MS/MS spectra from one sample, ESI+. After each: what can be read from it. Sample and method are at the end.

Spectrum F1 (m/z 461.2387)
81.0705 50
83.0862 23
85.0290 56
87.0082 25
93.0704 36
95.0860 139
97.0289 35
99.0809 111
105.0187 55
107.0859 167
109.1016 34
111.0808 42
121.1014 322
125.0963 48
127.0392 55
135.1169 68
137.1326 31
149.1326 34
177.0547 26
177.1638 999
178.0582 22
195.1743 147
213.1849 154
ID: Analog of Linarionoside B (CC1=C(CCC(C)OC2OC(CO)C(O)C(O)C2O)C(C)(C)CC(O)C1); mass difference +86.0004, +C3H2O3. (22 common, 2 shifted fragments) Ion C22H37O10+, neutral C22H36O10. Reads as a malonyl group added. The link is tentative. Retention 3.6 min.

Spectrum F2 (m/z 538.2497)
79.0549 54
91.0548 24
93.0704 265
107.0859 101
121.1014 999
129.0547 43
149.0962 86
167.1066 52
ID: Likely formula C23H36O13 ([M+NH4]+, ion C23H40NO13+). Retention 3.7 min.

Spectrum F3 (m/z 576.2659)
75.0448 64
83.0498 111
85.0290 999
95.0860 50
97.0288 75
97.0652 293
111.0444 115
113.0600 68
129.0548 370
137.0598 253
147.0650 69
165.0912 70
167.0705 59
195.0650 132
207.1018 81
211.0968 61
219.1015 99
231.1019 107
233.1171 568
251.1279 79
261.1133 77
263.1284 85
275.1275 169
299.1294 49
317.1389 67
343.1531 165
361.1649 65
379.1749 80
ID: Likely formula C26H38O13 ([M+NH4]+, ion C26H42NO13+). Retention 3.6 min.

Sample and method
Species: Stachytarpheta cayennensis
Instrument: Q Exactive
Preparation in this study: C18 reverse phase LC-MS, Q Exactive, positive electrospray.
Material: plant
Method: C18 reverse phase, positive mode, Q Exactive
Extract: methanol-water (4:1)
Latitude and longitude as deposited: 21.63 N, 158.05 W
Dataset: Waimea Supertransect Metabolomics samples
